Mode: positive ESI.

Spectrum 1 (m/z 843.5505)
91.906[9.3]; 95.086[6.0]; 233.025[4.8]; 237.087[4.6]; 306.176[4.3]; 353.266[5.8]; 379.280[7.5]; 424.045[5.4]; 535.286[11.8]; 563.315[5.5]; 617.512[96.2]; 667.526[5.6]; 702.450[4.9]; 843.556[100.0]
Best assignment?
No confident match or formula. Observed at 11.0 min.

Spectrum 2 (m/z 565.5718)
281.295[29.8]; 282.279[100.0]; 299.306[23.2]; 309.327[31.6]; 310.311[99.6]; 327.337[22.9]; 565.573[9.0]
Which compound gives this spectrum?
No confident match or formula. Observed at 11.3 min.

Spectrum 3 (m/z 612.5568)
84.045[9.4] C4H6NO+; 90.055[6.7] C3H8NO2+; 93.070[6.3] C7H9+; 95.086[8.9] C7H11+; 98.060[8.6] C5H8NO+; 110.060[9.4] C6H8NO+; 112.076[7.7] C6H10NO+; 114.055[6.6] C5H8NO2+; 116.071[8.6] C5H10NO2+; 146.081[7.2] C6H12NO3+; 261.222[6.6] C18H29O+; 278.249[23.6] C18H32NO+; 284.295[8.0] C18H38NO+; 292.263[16.3] C19H34NO+; 296.259[27.0] C18H34NO2+; 310.274[100.0] C19H36NO2+; 328.285[17.3] C19H38NO3+; 562.519[14.2] C36H68NO3+ loss of CH6O2; 576.535[36.8] C37H70NO3+ loss of 2 H2O; 580.533[10.7] C36H70NO4+ loss of CH4O; 594.546[47.4] C37H72NO4+ loss of H2O; 612.557[7.9] precursor
Annotation?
C37H74NO5+; most likely C37H73NO5 as [M+H]+. No structure assigned. Confidence 0.99. Observed at 11.1 min.

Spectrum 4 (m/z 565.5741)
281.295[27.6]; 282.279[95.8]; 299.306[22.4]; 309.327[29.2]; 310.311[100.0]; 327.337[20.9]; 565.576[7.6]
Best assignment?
Unassigned. Observed at 11.4 min.

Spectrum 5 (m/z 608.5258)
75.907[2.7]; 81.070[4.7] C6H9+; 83.086[4.4] C6H11+; 90.055[100.0] C3H8NO2+; 95.085[3.2]; 97.101[3.8]; 107.086[3.2]; 109.101[2.8]; 121.101[5.4] C9H13+; 123.117[2.6]; 135.117[6.4] C10H15+; 163.149[2.7]; 177.866[2.1]; 233.227[4.3] C17H29+; 237.822[2.3]; 251.238[3.7]; 280.264[6.0] C18H34NO+; 308.257[3.9]; 340.285[41.9] C20H38NO3+; 354.301[3.5]; 358.294[11.4]; 520.736[2.3]
What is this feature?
C37H70NO5+; most likely C37H69NO5 as [M+H]+. No structure assigned. Class: Carboxylic acids and derivatives. Confidence 0.96. Observed at 12.2 min.
Candidates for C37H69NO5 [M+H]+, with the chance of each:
COC(=O)CNC(=O)CC(CCCCCCCCCCCC(C)C)OC(=O)CCC=CCCCCCCCCCC(C)C (in silico): 19%
other: 81%

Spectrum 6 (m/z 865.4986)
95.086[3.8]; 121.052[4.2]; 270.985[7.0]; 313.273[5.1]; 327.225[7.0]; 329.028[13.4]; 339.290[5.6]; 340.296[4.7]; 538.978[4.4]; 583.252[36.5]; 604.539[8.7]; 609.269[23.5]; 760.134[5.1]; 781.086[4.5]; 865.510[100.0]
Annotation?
Unknown. Observed at 11.1 min.

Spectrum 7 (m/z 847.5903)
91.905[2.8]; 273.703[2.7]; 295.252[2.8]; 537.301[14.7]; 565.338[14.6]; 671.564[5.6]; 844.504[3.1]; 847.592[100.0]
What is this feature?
No annotation. Observed at 12.3 min.

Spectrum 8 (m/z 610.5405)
79.054[2.7]; 81.070[6.9] C6H9+; 83.085[2.5]; 90.055[100.0] C3H8NO2+; 95.086[8.7] C7H11+; 97.101[7.9] C7H13+; 109.102[3.5]; 111.117[2.5]; 121.101[4.9] C9H13+; 135.117[3.2]; 218.798[2.9]; 233.227[3.5]; 251.238[3.2]; 280.264[6.3] C18H34NO+; 283.263[6.3] C18H35O2+; 308.257[4.1]; 340.285[46.3] C20H38NO3+; 358.296[17.6] C20H40NO4+; 481.925[2.7]; 557.017[3.3]
Annotation?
C37H72NO5+; most likely C37H71NO5 as [M+H]+. No structure assigned. Class: Carboxylic acids and derivatives. Confidence 0.99. Observed at 13.0 min.
Candidates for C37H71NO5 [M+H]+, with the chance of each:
COC(=O)CNC(=O)CC(CCCCCCCCCCCC(C)C)OC(=O)CCCCCCCCCCCCCC(C)C (in silico): 20%
other: 80%

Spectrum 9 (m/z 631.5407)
76.039[0.8] C2H6NO2+; 91.905[1.2]; 115.050[0.7] C4H7N2O2+; 122.056[0.8]; 327.270[1.0] C23H35O+; 347.304[10.0] C20H40N2NaO+; 348.288[9.0] C20H39NNaO2+; 375.156[1.0]; 375.301[1.0]; 376.282[1.4] C21H39NNaO3+; 393.308[11.7] C21H42N2NaO3+; 497.191[0.9]; 519.984[0.8]; 585.533[1.8] C36H70N2NaO2+ loss of CH2O2; 621.026[1.0]; 631.539[100.0] precursor
Which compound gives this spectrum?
C37H72N2NaO4+; most likely C37H72N2O4 as [M+Na]+. No structure assigned. This ion alone may not settle the call. Confidence 0.91. Observed at 11.0 min.

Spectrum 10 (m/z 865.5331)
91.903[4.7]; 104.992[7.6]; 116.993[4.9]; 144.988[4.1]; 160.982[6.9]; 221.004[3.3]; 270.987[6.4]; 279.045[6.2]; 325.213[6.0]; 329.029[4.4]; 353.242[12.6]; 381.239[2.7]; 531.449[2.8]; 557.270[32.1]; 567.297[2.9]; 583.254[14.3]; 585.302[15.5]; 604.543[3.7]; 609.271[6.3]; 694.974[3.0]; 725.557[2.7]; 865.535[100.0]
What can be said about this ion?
No confident match or formula. Observed at 11.0 min.

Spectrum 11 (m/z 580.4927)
81.070[6.2] C6H9+; 83.086[5.2] C6H11+; 90.055[100.0] C3H8NO2+; 93.070[2.2]; 95.086[5.1] C7H11+; 97.101[6.4] C7H13+; 107.086[2.3]; 109.101[4.1] C8H13+; 111.117[2.2]; 121.101[7.6] C9H13+; 123.117[2.2]; 135.117[7.3] C10H15+; 137.133[2.4]; 149.133[2.7]; 233.226[4.1] C17H29+; 237.222[2.8]; 280.265[4.1] C18H34NO+; 308.259[3.4]; 326.270[12.1] C19H36NO3+; 340.285[32.4] C20H38NO3+; 344.280[3.6]; 358.295[9.7] C20H40NO4+
Which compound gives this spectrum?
C35H66NO5+; most likely C35H65NO5 as [M+H]+. No structure assigned. Confidence 0.99. Observed at 11.3 min.
Candidates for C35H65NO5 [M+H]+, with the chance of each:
COC(=O)CNC(=O)CC(CCCCCCCCCCCC(C)C)OC(=O)CCC=CCCCCCCCC(C)C: 46%
other: 54%

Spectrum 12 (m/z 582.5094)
81.070[5.7] C6H9+; 83.086[5.1] C6H11+; 90.055[100.0] C3H8NO2+; 95.086[6.9] C7H11+; 97.101[6.5] C7H13+; 107.086[2.6]; 109.101[3.4]; 111.117[2.6]; 121.101[5.4] C9H13+; 123.117[2.4]; 135.117[4.5] C10H15+; 149.133[2.3]; 233.227[4.9] C17H29+; 251.237[3.0]; 280.264[5.3] C18H34NO+; 308.259[3.6]; 340.285[43.8] C20H38NO3+; 358.296[17.2] C20H40NO4+
What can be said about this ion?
The ion is C35H68NO5+. Confidence 1.00. Observed at 11.9 min.

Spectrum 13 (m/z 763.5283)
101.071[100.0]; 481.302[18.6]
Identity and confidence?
No confident match or formula. Observed at 11.8 min.

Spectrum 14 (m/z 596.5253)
81.070[6.1] C6H9+; 83.086[3.3]; 90.055[100.0] C3H8NO2+; 95.086[6.7] C7H11+; 97.101[5.3] C7H13+; 109.102[3.8]; 121.101[3.6]; 123.117[2.8]; 135.117[6.4] C10H15+; 149.133[4.1] C11H17+; 195.970[3.3]; 233.226[3.5]; 251.239[3.7]; 280.265[4.0]; 308.260[3.2]; 316.748[2.6]; 340.286[40.1] C20H38NO3+; 354.301[5.5] C21H40NO3+; 358.295[15.6] C20H40NO4+; 368.952[5.5]; 373.862[3.3]; 436.941[4.1]
Identity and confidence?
C36H70NO5+; most likely C36H69NO5 as [M+H]+. No structure assigned. Class: Carboxylic acids and derivatives. Confidence 0.98. Observed at 12.4 min.
Candidates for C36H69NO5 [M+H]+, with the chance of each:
COC(=O)CNC(=O)CC(CCCCCCCCCCCC(C)C)OC(=O)CCCCCCCCCCCCC(C)C (in silico): 20%
other: 80%

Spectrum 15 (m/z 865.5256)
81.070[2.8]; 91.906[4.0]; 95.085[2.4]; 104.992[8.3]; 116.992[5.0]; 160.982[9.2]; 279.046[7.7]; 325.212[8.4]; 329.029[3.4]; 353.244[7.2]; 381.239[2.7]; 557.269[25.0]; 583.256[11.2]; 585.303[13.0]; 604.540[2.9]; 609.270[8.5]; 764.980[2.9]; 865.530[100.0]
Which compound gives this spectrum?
No confident match or formula. Observed at 10.9 min.

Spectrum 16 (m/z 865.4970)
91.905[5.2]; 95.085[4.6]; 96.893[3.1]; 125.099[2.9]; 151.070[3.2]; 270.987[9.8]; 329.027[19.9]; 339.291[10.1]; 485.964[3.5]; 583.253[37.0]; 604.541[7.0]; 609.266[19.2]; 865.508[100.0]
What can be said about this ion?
No confident match or formula. Observed at 11.2 min.

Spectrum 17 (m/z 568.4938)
76.040[100.0] C2H6NO2+; 81.070[15.3] C6H9+; 83.086[12.8] C6H11+; 93.070[4.5] C7H9+; 95.086[19.3] C7H11+; 97.065[4.2] C6H9O+; 97.101[17.1] C7H13+; 107.086[6.2] C8H11+; 109.101[10.5] C8H13+; 111.117[8.6] C8H15+; 121.101[18.2] C9H13+; 123.117[6.2] C9H15+; 135.117[14.0] C10H15+; 137.133[5.3] C10H17+; 149.133[8.0] C11H17+; 163.148[4.8] C12H19+; 233.227[16.1] C17H29+; 251.237[12.9] C17H31O+; 280.263[6.2] C18H34NO+; 298.274[7.8] C18H36NO2+; 326.269[99.1] C19H36NO3+; 344.280[27.5] C19H38NO4+
Which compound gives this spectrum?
The ion is C34H66NO5+. Class: Carboxylic acids and derivatives. Confidence 1.00. Observed at 11.2 min.

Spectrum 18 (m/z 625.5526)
90.055[100.0] C3H8NO2+; 95.086[10.9] C7H11+; 97.101[5.9] C7H13+; 109.101[4.5] C8H13+; 113.046[4.4]; 135.117[9.1] C10H15+; 233.228[8.6] C17H29+; 308.258[5.7] C19H34NO2+; 326.272[5.1]; 340.285[81.1] C20H38NO3+; 358.296[39.3] C20H40NO4+
Best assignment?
C37H73N2O5+; most likely C37H69NO5 as [M+NH4]+. No structure assigned. Confidence 0.81. Observed at 11.9 min.
Candidates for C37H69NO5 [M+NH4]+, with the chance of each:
COC(=O)CNC(=O)CC(CCCCCCCCCCCC(C)C)OC(=O)CCC=CCCCCCCCCCC(C)C (in silico): 17%
other: 83%

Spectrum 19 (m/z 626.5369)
81.070[4.1] C6H9+; 83.086[3.9]; 90.055[100.0] C3H8NO2+; 95.085[4.7] C7H11+; 97.101[4.7] C7H13+; 121.101[5.1] C9H13+; 135.117[3.3]; 233.227[4.2] C17H29+; 280.263[5.2] C18H34NO+; 308.257[2.1]; 340.285[53.4] C20H38NO3+; 358.294[11.1] C20H40NO4+
What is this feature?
Ion formula probably C37H72NO6+. Class: Carboxylic acids and derivatives. Confidence 0.89. Observed at 11.5 min.

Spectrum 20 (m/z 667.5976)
95.086[4.6] C7H11+; 98.060[8.7] C5H8NO+; 115.087[100.0] C5H11N2O+; 130.086[45.8] C6H12NO2+; 147.113[7.1] C6H15N2O2+; 157.097[4.4] C7H13N2O2+; 173.092[20.9] C7H13N2O3+; 277.094[4.5]; 308.295[14.0] C20H38NO+; 361.321[7.2] C23H41N2O+; 362.449[6.9]; 368.319[11.2]; 379.333[39.6] C23H43N2O2+; 385.343[79.2] C22H45N2O3+; 393.350[8.3] C24H45N2O2+; 394.334[6.8]; 397.343[9.7] C23H45N2O3+; 411.314[8.1]; 411.361[10.1]; 617.566[8.1]; 649.590[46.3] C40H77N2O4+ loss of H2O; 667.601[22.3] precursor
Best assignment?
Ion formula probably C40H79N2O5+. Class: Carboxylic acids and derivatives. Confidence 0.61. Observed at 11.8 min.
Candidates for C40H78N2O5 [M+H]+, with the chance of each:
CCCCCCCCCCCCCCCCC(=O)OC(CCCCCCCCC)CCCCCCCC(=O)NC(CCCN)C(=O)O: 16%
CCCCCCCCCCCCCCCC(=O)OC(CCCCCCCCCC)CCCCCCCC(=O)NC(CCCN)C(=O)O: 6%
other: 78%

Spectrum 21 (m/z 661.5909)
84.081[9.1] C5H10N+; 115.087[100.0] C5H11N2O+; 116.071[23.8] C5H10NO2+; 133.098[5.3] C5H13N2O2+; 134.097[5.3] C9H12N+; 181.840[5.5]; 243.819[5.2]; 333.326[7.4] C22H41N2+; 334.309[17.1]; 350.851[5.8]; 379.331[28.6] C23H43N2O2+; 380.319[7.1]; 397.342[80.5] C23H45N2O3+; 516.839[6.0]; 642.639[5.8]; 651.060[6.0]
What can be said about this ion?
C41H77N2O4+; most likely C41H76N2O4 as [M+H]+. No structure assigned. Confidence 0.91. Observed at 11.2 min.
Candidates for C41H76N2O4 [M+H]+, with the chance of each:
CCCCCCCCC=CCCCCCCCC(=O)N(C(=O)CCCCCCCC=CCCCCCCCC)C(CCCN)C(=O)O (in silico): 9%
CCCCCCCCC=CCCCCCCCC(=O)NCCCC(NC(=O)CCCCCCCC=CCCCCCCCC)C(=O)O (in silico): 6%
other: 85%

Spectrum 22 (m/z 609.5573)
77.099[3.9]; 82.928[3.4]; 91.905[11.5]; 115.087[100.0] C5H11N2O+; 116.071[25.9] C5H10NO2+; 133.097[8.9] C5H13N2O2+; 189.854[3.7]; 194.225[4.8]; 222.933[4.2]; 280.265[6.3] C18H34NO+; 308.295[15.4] C20H38NO+; 335.308[7.9]; 353.317[33.2] C21H41N2O2+; 354.300[5.7] C21H40NO3+; 355.356[4.1]; 371.326[75.6] C21H43N2O3+; 501.336[4.7]; 609.558[16.1] precursor
Best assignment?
C37H73N2O4+; most likely C37H72N2O4 as [M+H]+. No structure assigned. Confidence 0.95. Observed at 11.1 min.
Candidates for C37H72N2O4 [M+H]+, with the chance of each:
2,5-bis(hexadecanoylamino)pentanoic acid, CCCCCCCCCCCCCCCC(=O)NCCCC(NC(=O)CCCCCCCCCCCCCCC)C(=O)O: 38%
5-amino-2-[di(hexadecanoyl)amino]pentanoic acid, CCCCCCCCCCCCCCCC(=O)N(C(=O)CCCCCCCCCCCCCCC)C(CCCN)C(=O)O: 31%
other: 31%

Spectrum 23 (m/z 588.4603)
76.054[1.1]; 91.904[2.3]; 210.022[1.0]; 309.382[1.1]; 348.251[10.5] C19H35NNaO3+; 372.873[1.5]; 448.457[1.5]; 588.461[100.0] precursor
Which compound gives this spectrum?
C34H63NNaO5+; most likely C34H63NO5 as [M+Na]+. No structure assigned. This ion alone may not settle the call. Confidence 0.92. Observed at 11.1 min.

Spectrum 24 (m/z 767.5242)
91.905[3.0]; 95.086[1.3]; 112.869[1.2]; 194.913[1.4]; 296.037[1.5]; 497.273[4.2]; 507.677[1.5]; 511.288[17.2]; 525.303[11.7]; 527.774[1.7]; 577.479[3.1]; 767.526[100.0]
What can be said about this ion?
Unassigned. Observed at 11.2 min.

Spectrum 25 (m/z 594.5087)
81.070[6.2] C6H9+; 83.086[4.8] C6H11+; 90.055[100.0] C3H8NO2+; 91.904[2.9]; 95.086[6.2] C7H11+; 97.101[6.1] C7H13+; 107.086[2.8]; 109.101[4.3] C8H13+; 111.117[2.5]; 121.101[5.7] C9H13+; 135.117[6.6] C10H15+; 149.133[3.7]; 233.227[4.9] C17H29+; 237.221[2.5]; 251.238[3.0]; 280.264[6.1] C18H34NO+; 308.259[4.3] C19H34NO2+; 311.315[2.0]; 326.269[3.8]; 340.285[43.7] C20H38NO3+; 358.296[16.0] C20H40NO4+
Annotation?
C36H68NO5+; most likely C36H67NO5 as [M+H]+. No structure assigned. Confidence 0.98. Observed at 11.6 min.
Candidates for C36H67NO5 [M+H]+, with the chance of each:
COC(=O)CNC(=O)CC(CCCCCCCCCCCC(C)C)OC(=O)CCC=CCCCCCCCCC(C)C (in silico): 19%
other: 81%

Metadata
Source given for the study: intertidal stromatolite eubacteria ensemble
Mass spectrometer: Q Exactive
Preparation in this study: Stromatolite extracts and Combiflash C18 fractions analysed by LC-MS/MS on a Q Exactive.
Setting: intertidal pool
Title: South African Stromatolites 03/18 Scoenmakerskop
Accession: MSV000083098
